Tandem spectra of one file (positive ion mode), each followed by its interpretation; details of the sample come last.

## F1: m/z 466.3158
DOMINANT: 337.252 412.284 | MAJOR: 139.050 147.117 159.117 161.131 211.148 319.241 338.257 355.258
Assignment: [M+H]+ of C26H43NO6. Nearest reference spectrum glycohyocholic acid, CC(CCC(=O)NCC(=O)O)C1CCC2C3C(O)C(O)C4CC(O)CCC4(C)C3CCC12C; the fit is partial, so an isomer is as likely. Observed at 261 s.
Peak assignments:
- m/z 147.117 C11H15+
- m/z 159.117 C12H15+
- m/z 161.131 C12H17+
- m/z 211.148 C16H19+
- m/z 319.241 C24H31+ (C2H13NO6 lost)
- m/z 337.252 C24H33O+ (C2H11NO5 lost)
- m/z 355.258 C24H35O2+ (C2H9NO4 lost)
- m/z 412.284 C26H38NO3+ (3 H2O lost)

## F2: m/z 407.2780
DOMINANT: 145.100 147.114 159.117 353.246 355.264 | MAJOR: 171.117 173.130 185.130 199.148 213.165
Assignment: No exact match. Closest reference: Muricholic acid, CC(CCC(=O)O)C1CCC2C3C(O)C(O)C4CC(O)CCC4(C)C3CCC12C ([M+H-H2O]+ 391.2843), shifted by +15.9949 (+O). Ion formula C24H39O5+. Probably an extra oxygen (hydroxylated or oxidized form); the site is not known. Treat the relationship as a lead only. Observed at 288 s.
Peak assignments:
- m/z 145.100 C11H13+
- m/z 159.117 C12H15+
- m/z 171.117 C13H15+
- m/z 173.130 C13H17+
- m/z 185.130 C14H17+
- m/z 199.148 C15H19+
- m/z 213.165 C16H21+ (C8H18O5 lost)
- m/z 353.246 C24H33O2+ (3 H2O lost)

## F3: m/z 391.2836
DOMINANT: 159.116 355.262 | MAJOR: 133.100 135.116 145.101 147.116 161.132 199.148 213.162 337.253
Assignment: C24H39O4+; most likely C24H38O4 as [M+H]+. No structure assigned. Confidence 0.81. Observed at 299 s.
Chance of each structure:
- 0.16 CC(CCC(=O)O)C1CCC2C3CC(=O)C4CC(O)CCC4(C)C3CCC12C as [M+H]+
- 0.06 3beta,7beta-Dihydroxychol-5-en-24-oic Acid, CC(CCC(=O)O)C1CCC2C3C(O)C=C4CC(O)CCC4(C)C3CCC12C as [M+H]+
- 0.04 Muricholic acid, CC(CCC(=O)O)C1CCC2C3C(O)C(O)C4CC(O)CCC4(C)C3CCC12C as [M+H-H2O]+
- 0.04 12alpha-hydroxy-3-oxo-5beta-cholan-24-oate, CC(CCC(=O)O)C1CCC2C3CCC4CC(=O)CCC4(C)C3CC(O)C12C as [M+H]+
- 0.70 something else
Peak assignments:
- m/z 133.100 C10H13+
- m/z 135.116 C10H15+
- m/z 145.101 C11H13+
- m/z 147.116 C11H15+
- m/z 159.116 C12H15+
- m/z 161.132 C12H17+
- m/z 199.148 C15H19+ (C9H20O4 lost)
- m/z 213.162 C16H21+ (C8H18O4 lost)
- m/z 337.253 C24H33O+ (3 H2O lost)
- m/z 355.262 C24H35O2+ (2 H2O lost)

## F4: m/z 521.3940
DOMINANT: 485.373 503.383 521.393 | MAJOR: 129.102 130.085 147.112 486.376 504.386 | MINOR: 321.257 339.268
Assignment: Putatively Lys-DCA (C30H52N2O5, [M+H]+): CC(CCC(=O)NC(CCCCN)C(=O)O)C1CCC2C3CCC4CC(O)CCC4(C)C3CC(O)C12C Ambiguous: Lys-CDCA (CC(CCC(=O)NC(CCCCN)C(=O)O)C1CCC2C3C(O)CC4CC(O)CCC4(C)C3CCC12C) fits too. Observed at 284 s.
Peak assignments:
- m/z 129.102 C6H13N2O+
- m/z 130.085 C6H12NO2+
- m/z 147.112 C6H15N2O2+
- m/z 485.373 C30H49N2O3+ (2 H2O lost)
- m/z 503.383 C30H51N2O4+ (H2O lost)
- m/z 521.393 C30H53N2O5+ precursor

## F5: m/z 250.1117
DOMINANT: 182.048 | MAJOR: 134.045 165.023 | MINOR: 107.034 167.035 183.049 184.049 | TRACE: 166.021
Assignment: C11H16N5S+; most likely C11H15N5S as [M+H]+. No structure assigned. Confidence 0.94. Observed at 268 s.
Chance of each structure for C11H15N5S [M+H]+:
- 0.34 N-(3-methylbut-2-enyl)-2-methylsulfanyl-7H-purin-6-amine, CSc1nc(NCC=C(C)C)c2[nH]cnc2n1
- 0.66 something else
Peak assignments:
- m/z 107.034 C4H3N4+ (C7H13NS lost)
- m/z 134.045 C5H4N5+ (C6H12S lost)
- m/z 165.023 C6H5N4S+ (C5H11N lost)
- m/z 182.048 C6H8N5S+ (C5H8 lost)

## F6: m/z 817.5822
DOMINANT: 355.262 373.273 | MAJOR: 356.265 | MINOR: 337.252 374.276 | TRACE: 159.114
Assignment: Composition C48H81O10+; not identified further. Confidence 1.00. Observed at 289 s.
Chance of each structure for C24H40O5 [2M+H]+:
- 0.30 cholic acid, CC(CCC(=O)O)C1CCC2C3C(O)CC4CC(O)CCC4(C)C3CC(O)C12C
- 0.70 something else
Peak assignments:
- m/z 159.114 C12H15+
- m/z 337.252 C24H33O+
- m/z 355.262 C24H35O2+
- m/z 373.273 C24H37O3+

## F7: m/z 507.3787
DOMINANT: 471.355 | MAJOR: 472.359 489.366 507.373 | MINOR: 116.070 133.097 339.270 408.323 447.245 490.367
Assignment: C29H51N2O5+; most likely C29H50N2O5 as [M+H]+. No structure assigned. Confidence 0.93. Observed at 288 s.
Chance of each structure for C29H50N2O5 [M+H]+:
- 0.05 CC(CCC(=O)NCCCC(N)C(=O)O)C1CCC2C3CC(O)C4CC(O)CCC4(C)C3CCC12C (in silico)
- 0.03 Ornithine-DCA, CC(CCC(=O)NC(CCCN)C(=O)O)C1CCC2C3CCC4CC(O)CCC4(C)C3CC(O)C12C (in silico)
- 0.03 CC(CCC(=O)NCCCC(N)C(=O)O)C1CCC2C3CCC4CC(O)CCC4(C)C3CC(O)C12C (in silico)
- 0.89 something else
Peak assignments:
- m/z 116.070 C5H10NO2+
- m/z 133.097 C5H13N2O2+
- m/z 408.323 C28H42NO+ (CH9NO4 lost)
- m/z 471.355 C29H47N2O3+ (2 H2O lost)
- m/z 489.366 C29H49N2O4+ (H2O lost)
- m/z 507.373 C29H51N2O5+ precursor

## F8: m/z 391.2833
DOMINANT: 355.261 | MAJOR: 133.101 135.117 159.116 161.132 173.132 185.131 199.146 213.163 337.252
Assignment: Composition C24H39O4+; not identified further. Likely class: Steroids and steroid derivatives. May be an in-source fragment. Confidence 1.00. Observed at 290 s.
Peak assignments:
- m/z 133.101 C10H13+
- m/z 135.117 C10H15+
- m/z 159.116 C12H15+
- m/z 161.132 C12H17+
- m/z 173.132 C13H17+
- m/z 185.131 C14H17+
- m/z 199.146 C15H19+ (C9H20O4 lost)
- m/z 213.163 C16H21+ (C8H18O4 lost)
- m/z 337.252 C24H33O+ (3 H2O lost)
- m/z 355.261 C24H35O2+ (2 H2O lost)

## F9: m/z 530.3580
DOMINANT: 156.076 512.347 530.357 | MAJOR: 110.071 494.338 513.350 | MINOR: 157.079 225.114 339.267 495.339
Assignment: Level 2: His-DCA | C30H47N3O5 | [M+H]+ | N(C(=O)CCC(C)C1CCC2C3CCC4CC(O)CCC4(C)C3CC(O)C12C)C(Cc1c[nH]cn1)C(=O)O The spectrum does not separate it from His-CDCA (CC(CCC(=O)NC(Cc1c[nH]cn1)C(=O)O)C1CCC2C3C(O)CC4CC(O)CCC4(C)C3CCC12C). Observed at 283 s.
Peak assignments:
- m/z 110.071 C5H8N3+
- m/z 156.076 C6H10N3O2+
- m/z 339.267 C24H35O+ (C6H13N3O4 lost)
- m/z 494.338 C30H44N3O3+ (2 H2O lost)
- m/z 512.347 C30H46N3O4+ (H2O lost)
- m/z 530.357 C30H48N3O5+ precursor

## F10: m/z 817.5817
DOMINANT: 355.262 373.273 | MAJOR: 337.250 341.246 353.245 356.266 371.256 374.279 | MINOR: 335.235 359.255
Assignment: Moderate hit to cholic acid, C1CC(C(C)CCC(=O)O)C2(C)C(O)CC3C(C(O)CC4CC(O)CCC43C)C12; C24H40O5 as [2M+H]+. The formula is firmer than the structure. Ambiguous: Muricholic acid (CC(CCC(=O)O)C1CCC2C3C(O)C(O)C4CC(O)CCC4(C)C3CCC12C) fits too. Observed at 291 s.
Peak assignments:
- m/z 335.235 C24H31O+
- m/z 337.250 C24H33O+
- m/z 353.245 C24H33O2+
- m/z 355.262 C24H35O2+
- m/z 371.256 C24H35O3+
- m/z 373.273 C24H37O3+

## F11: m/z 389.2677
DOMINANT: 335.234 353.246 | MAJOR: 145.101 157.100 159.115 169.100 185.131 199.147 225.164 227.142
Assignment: Composition C24H37O4+; not identified further. Confidence 1.00. Observed at 292 s.
Peak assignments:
- m/z 145.101 C11H13+
- m/z 157.100 C12H13+
- m/z 159.115 C12H15+
- m/z 169.100 C13H13+
- m/z 185.131 C14H17+
- m/z 199.147 C15H19+ (C9H18O4 lost)
- m/z 225.164 C17H21+ (C7H16O4 lost)
- m/z 227.142 C16H19O+ (C8H18O3 lost)
- m/z 335.234 C24H31O+ (3 H2O lost)
- m/z 353.246 C24H33O2+ (2 H2O lost)

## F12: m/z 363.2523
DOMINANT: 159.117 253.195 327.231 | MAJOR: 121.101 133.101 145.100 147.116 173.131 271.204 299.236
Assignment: C22H35O4+; most likely C22H34O4 as [M+H]+. No structure assigned. Confidence 0.83. Observed at 266 s.
Chance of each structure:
- 0.12 Dinorhyocholic acid, CC(C(=O)O)C1CCC2C3C(O)C(O)C4CC(O)CCC4(C)C3CCC12C as [M+H-H2O]+
- 0.09 CC1C(=O)OC2CC3C4CCC5CC(O)C(O)CC5(C)C4CCC3(C)C21 as [M+H]+
- 0.08 CC(C(=O)O)C1CCC2C3CCC4CC(O)CCC4(C)C3C(=O)CC12C as [M+H]+
- 0.07 Dinoravicholic acid, CC(C(=O)O)C1C(O)CC2C3C(O)CC4CC(O)CCC4(C)C3CCC21C as [M+H-H2O]+
- 0.64 something else
Peak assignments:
- m/z 121.101 C9H13+
- m/z 133.101 C10H13+
- m/z 145.100 C11H13+
- m/z 147.116 C11H15+
- m/z 159.117 C12H15+
- m/z 173.131 C13H17+ (C9H18O4 lost)
- m/z 253.195 C19H25+ (C3H10O4 lost)
- m/z 271.204 C19H27O+ (C3H8O3 lost)
- m/z 299.236 C21H31O+ (CH2O2 + H2O lost)
- m/z 327.231 C22H31O2+ (2 H2O lost)

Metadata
Organism: Mus musculus
Acquired on: impact
Health: healthy
Extract: methanol-water (1:1)
Material: caecum tissue
Method: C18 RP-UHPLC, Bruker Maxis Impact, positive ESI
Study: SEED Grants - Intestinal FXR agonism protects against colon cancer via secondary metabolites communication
Tags: SEED Grants, Mouse, GNPS, Metabolomics
MassIVE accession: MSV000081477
